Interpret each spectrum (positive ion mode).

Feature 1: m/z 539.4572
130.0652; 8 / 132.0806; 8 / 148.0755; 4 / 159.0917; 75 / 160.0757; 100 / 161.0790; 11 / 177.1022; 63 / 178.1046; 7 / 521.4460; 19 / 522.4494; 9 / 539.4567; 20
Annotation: Peaks explained: 521.4460 C35H57N2O+, 177.1022 C10H13N2O+, 160.0757 C10H10NO+, 159.0917 C10H11N2+. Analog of FA 26:1 amide of serotonin; mass difference -14.0157, -CH2. So [M+H]+ of C35H58N2O2. Most simply one CH2 fewer (demethylated form or lower homolog), position undetermined. RT = 652 s

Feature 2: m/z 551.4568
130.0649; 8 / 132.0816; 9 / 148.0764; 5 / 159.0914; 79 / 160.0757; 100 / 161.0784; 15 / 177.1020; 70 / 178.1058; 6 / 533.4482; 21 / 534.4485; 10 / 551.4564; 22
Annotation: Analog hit: FA 26:1 amide of serotonin | [M+H]+ | delta -2.0157 | -H2. Ion C36H59N2O2+, neutral C36H58N2O2. Probably two fewer hydrogens (one more ring or double bond); the site is not known. RT = 647 s

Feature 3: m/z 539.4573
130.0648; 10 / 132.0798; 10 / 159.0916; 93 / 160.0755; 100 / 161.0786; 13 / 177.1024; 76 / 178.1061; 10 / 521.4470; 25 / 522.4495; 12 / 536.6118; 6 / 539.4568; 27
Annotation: Peaks explained: 177.1024 C10H13N2O+, 160.0755 C10H10NO+, 159.0916 C10H11N2+. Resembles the [M+H]+ spectrum of FA 24:1 amide of serotonin (m/z 525.4415); the precursor differs by +CH2. So [M+H]+ of C35H58N2O2. Most simply one more CH2 (methylated form or homolog), position undetermined. RT = 650 s

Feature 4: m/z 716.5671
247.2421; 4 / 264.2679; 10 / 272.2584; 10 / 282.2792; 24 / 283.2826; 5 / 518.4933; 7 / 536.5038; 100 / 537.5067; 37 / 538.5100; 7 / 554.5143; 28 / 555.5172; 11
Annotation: Fragment formulas: 554.5143 C34H68NO4+, 536.5038 C34H66NO3+, 518.4933 C34H64NO2+, 282.2792 C18H36NO+, 272.2584 C16H34NO2+, 264.2679 C18H34N+. Ion C40H78NO9+, likely [M+H]+ of C40H77NO9; structure open. (p = 0.99). RT = 613 s

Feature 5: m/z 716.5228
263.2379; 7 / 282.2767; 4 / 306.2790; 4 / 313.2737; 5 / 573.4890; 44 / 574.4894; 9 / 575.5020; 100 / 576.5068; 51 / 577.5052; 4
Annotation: [M+H]+ of PE 34:2, C39H74NO8P (rule-based lipid annotation). RT = 570 s

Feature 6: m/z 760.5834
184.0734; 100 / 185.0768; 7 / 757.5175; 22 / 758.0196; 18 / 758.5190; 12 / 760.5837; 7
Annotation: Level 3: PC 34:1 | C42H82NO8P | [M+H]+. RT = 594 s

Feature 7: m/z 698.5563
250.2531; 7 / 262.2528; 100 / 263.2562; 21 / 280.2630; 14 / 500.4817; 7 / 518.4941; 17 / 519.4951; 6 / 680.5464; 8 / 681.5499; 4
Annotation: Fragments: 680.5464 C40H74NO7+, 518.4941 C34H64NO2+, 280.2630 C18H34NO+, 262.2528 C18H32N+. Ion C40H76NO8+, likely [M+H]+ of C40H75NO8; structure open. (p = 0.99). RT = 613 s

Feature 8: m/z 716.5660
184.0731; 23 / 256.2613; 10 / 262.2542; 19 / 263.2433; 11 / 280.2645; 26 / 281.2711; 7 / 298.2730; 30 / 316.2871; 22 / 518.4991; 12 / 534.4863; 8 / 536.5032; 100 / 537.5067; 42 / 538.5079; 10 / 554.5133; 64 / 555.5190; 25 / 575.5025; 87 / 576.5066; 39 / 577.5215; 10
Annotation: Fragments: 575.5025 C37H67O4+, 554.5133 C34H68NO4+, 536.5032 C34H66NO3+. Ion C40H78NO9+, likely [M+H]+ of C40H77NO9; structure open. (p = 0.97). RT = 593 s

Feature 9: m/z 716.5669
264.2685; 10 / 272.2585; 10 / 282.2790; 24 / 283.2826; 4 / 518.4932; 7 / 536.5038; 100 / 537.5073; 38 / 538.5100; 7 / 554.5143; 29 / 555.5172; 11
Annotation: Assigned ions: 554.5143 C34H68NO4+, 536.5038 C34H66NO3+, 518.4932 C34H64NO2+, 282.2790 C18H36NO+, 272.2585 C16H34NO2+, 264.2685 C18H34N+. Ion C40H78NO9+, likely [M+H]+ of C40H77NO9; structure open. Likely class: Sphingolipids. (p = 0.99). RT = 611 s

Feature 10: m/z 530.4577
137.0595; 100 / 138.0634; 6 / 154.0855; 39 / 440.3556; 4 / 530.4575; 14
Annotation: Fragment formulas: 154.0855 C8H12NO2+, 137.0595 C8H9O2+. C34H59NO3, seen as [M+H]+: FA 26:1 amide of dopamine. RT = 636 s

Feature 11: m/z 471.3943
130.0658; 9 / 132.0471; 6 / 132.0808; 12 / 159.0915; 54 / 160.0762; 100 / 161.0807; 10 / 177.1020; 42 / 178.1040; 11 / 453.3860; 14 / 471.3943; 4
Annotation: Fragment formulas: 160.0762 C10H10NO+, 159.0915 C10H11N2+. Level 3: C30H50N2O2 | [M+H]+ | N-arachinoyl-5-hydroxytryptamide or isomer | CCCCCCCCCCCCCCCCCCCC(=O)NCCc1c[nH]c2ccc(O)cc12 Chain isomers are possible. RT = 609 s

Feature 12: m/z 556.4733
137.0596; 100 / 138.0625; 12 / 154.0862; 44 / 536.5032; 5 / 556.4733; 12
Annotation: Fragments: 154.0862 C8H12NO2+, 137.0596 C8H9O2+. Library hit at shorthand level: FA 28:2 amide of dopamine | C36H61NO3 | [M+H]+. RT = 639 s

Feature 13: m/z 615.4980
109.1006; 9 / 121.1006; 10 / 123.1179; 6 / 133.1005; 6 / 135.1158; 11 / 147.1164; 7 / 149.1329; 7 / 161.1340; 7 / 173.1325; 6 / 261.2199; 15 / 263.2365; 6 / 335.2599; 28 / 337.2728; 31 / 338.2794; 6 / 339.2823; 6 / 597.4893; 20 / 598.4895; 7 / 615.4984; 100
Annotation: Assigned ions: 597.4893 C39H65O4+, 337.2728 C21H37O3+. Tentative composition C39H67O5+. RT = 596 s

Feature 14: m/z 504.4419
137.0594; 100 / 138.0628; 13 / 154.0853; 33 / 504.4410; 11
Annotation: Peaks explained: 154.0853 C8H12NO2+, 137.0594 C8H9O2+. Ion formula C32H58NO3+; adduct and structure open. (p = 1.00). RT = 633 s

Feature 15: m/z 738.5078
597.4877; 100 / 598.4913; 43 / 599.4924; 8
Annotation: Level 3: PE 36:5 | C41H72NO8P | [M+H]+. RT = 608 s

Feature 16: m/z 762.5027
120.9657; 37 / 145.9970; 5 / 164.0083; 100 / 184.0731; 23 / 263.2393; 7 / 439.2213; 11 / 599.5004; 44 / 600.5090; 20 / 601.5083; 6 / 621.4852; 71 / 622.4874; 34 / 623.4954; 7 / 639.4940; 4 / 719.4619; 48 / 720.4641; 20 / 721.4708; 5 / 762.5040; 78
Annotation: Peaks explained: 719.4619 C39H69NaO8P+, 439.2213 C21H37NaO6P+, 164.0083 C2H8NNaO4P+, 145.9970 C2H6NNaO3P+. Ion formula C41H74NNaO8P+; adduct and structure open. (p = 0.95). RT = 649 s

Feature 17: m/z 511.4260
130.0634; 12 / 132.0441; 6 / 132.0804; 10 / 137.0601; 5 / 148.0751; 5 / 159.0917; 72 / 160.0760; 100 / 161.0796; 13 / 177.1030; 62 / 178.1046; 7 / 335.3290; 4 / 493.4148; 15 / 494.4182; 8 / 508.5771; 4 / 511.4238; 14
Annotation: Ion C33H55N2O2+, likely [M+H]+ of C33H54N2O2; structure open. Likely class: Indoles and derivatives. (p = 0.96). RT = 619 s

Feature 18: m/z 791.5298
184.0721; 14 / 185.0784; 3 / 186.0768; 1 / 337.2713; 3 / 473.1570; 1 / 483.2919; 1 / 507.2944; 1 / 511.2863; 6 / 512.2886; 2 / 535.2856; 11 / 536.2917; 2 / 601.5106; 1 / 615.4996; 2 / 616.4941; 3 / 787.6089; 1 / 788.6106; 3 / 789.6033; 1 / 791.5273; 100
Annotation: Unassigned. RT = 659 s

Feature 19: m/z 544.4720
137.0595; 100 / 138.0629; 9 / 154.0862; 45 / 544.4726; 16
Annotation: Assigned ions: 154.0862 C8H12NO2+, 137.0595 C8H9O2+. [M+H]+ of FA 27:1 amide of dopamine, C35H61NO3; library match, given at the level the spectrum supports. RT = 646 s

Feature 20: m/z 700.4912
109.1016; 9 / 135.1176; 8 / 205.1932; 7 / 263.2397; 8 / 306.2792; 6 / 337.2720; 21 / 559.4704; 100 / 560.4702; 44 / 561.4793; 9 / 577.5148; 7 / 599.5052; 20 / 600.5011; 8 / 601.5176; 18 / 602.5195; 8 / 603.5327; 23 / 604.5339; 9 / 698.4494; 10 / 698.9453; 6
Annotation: PE 33:3, C38H70NO8P, [M+H]+; phosphatidylethanolamine by its class-specific fragments. RT = 626 s

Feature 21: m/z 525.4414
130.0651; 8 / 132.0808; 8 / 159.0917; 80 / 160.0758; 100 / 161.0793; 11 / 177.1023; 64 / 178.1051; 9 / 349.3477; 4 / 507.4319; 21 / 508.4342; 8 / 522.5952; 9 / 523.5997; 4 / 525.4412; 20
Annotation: Fragments: 177.1023 C10H13N2O+, 160.0758 C10H10NO+, 159.0917 C10H11N2+. FA 24:1 amide of serotonin, C34H56N2O2, [M+H]+ (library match). Double-bond position and branching are not determined. RT = 640 s

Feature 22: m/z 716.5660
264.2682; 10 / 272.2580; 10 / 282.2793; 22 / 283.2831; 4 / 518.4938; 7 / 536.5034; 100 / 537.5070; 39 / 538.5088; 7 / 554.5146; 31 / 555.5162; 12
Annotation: Assigned ions: 554.5146 C34H68NO4+, 536.5034 C34H66NO3+, 518.4938 C34H64NO2+, 282.2793 C18H36NO+, 272.2580 C16H34NO2+, 264.2682 C18H34N+. Ion C40H78NO9+, likely [M+H]+ of C40H77NO9; structure open. Likely class: Sphingolipids. (p = 0.99). RT = 609 s

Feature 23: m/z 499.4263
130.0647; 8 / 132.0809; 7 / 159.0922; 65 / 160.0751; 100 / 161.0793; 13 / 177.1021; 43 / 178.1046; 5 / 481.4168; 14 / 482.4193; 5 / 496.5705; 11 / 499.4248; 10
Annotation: Neutral losses: H2O (water) to 481.4168. Marker ions: 130.0647 indolylmethyl (quinolinium). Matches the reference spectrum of N-behenoyl-5-hydroxytryptamide. Formula C32H54N2O2, ion [M+H]+, structure CCCCCCCCCCCCCCCCCCCCCC(=O)NCCc1c[nH]c2ccc(O)cc12. Branching and double-bond position are not determined by this spectrum. RT = 637 s

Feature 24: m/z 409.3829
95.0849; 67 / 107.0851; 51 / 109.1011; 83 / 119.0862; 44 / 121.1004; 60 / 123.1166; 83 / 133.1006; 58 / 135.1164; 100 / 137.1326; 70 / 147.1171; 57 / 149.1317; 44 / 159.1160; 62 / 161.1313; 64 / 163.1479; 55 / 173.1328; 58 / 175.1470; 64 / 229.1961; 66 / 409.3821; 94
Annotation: Fragments: 137.1326 C10H17+, 135.1164 C10H15+, 123.1166 C9H15+, 109.1011 C8H13+. Ion formula C30H49+; adduct and structure open. (p = 0.99). RT = 641 s

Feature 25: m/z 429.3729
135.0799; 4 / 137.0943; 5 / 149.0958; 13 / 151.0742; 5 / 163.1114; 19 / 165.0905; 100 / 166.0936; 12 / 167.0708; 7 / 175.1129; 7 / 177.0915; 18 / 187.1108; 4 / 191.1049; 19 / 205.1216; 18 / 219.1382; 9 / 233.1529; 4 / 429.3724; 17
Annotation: Fragment formulas: 165.0905 C10H13O2+, 163.1114 C11H15O+. Ion formula C29H49O2+; adduct and structure open. (p = 0.98). RT = 642 s.
Ranked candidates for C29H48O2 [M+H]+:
0.26 Cc1c(C)c2c(c(C)c1O)CCC(C)(C=CCC(C)CCCC(C)CCCC(C)C)O2
0.74 something else

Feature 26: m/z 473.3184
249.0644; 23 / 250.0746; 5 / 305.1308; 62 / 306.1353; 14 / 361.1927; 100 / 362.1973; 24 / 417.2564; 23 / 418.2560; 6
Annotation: Ion C29H46O3P+, likely [M+H]+ of C29H45O3P; structure open. Likely class: Benzene and substituted derivatives. (p = 0.94). RT = 590 s.
Ranked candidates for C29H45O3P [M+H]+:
0.25 CC(C)(C)c1ccc(OP(C)(=O)Oc2ccc(C(C)(C)C)cc2C(C)(C)C)c(C(C)(C)C)c1
0.14 bis(2,4-ditert-butylphenyl) methyl phosphite, COP(Oc1ccc(C(C)(C)C)cc1C(C)(C)C)Oc1ccc(C(C)(C)C)cc1C(C)(C)C
0.11 Cc1cc(C(C)(C)C)c(OP(O)Oc2ccc(C(C)(C)C)cc2C(C)(C)C)c(C(C)(C)C)c1
0.50 something else

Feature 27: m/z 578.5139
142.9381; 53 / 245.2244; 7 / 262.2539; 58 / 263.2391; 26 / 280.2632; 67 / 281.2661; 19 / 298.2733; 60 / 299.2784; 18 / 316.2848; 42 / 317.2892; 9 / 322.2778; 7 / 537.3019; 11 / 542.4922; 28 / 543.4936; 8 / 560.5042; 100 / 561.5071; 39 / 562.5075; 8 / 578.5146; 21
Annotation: Fragment formulas: 560.5042 C36H66NO3+, 298.2733 C18H36NO2+, 280.2632 C18H34NO+. Ion formula C36H68NO4+; adduct and structure open. (p = 1.00). RT = 623 s

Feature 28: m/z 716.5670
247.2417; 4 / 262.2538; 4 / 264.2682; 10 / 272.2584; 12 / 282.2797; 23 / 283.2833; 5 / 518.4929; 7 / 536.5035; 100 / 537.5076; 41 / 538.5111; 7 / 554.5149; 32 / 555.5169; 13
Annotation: Fragments: 554.5149 C34H68NO4+, 536.5035 C34H66NO3+, 282.2797 C18H36NO+, 272.2584 C16H34NO2+. Ion C40H78NO9+, likely [M+H]+ of C40H77NO9; structure open. (p = 0.99). RT = 608 s

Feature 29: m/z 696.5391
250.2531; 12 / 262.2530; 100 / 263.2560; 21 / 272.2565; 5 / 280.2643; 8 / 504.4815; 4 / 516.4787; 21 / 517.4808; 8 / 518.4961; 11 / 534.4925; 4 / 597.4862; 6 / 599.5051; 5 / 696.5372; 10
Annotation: Main product ions: 599.5051 C39H67O4+, 597.4862 C39H65O4+, 516.4787 C34H62NO2+, 280.2643 C18H34NO+, 262.2530 C18H32N+, 250.2531 C17H32N+. Ion C40H74NO8+, likely [M+H]+ of C40H73NO8; structure open. (p = 0.98). RT = 602 s

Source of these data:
Source given for the study: food metagenome
Instrument: maXis
Study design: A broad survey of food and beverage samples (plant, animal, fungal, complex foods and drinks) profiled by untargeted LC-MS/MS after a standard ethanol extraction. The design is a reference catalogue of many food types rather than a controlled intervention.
Food category: food_source_plant
Setting: solid material, frozen
Extract: ethanol-water (19:1)
Method: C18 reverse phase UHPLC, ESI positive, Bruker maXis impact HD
Material: Amaranth_Flakes
Title: GFOP - Food - Beverage - Data set 1
Tags: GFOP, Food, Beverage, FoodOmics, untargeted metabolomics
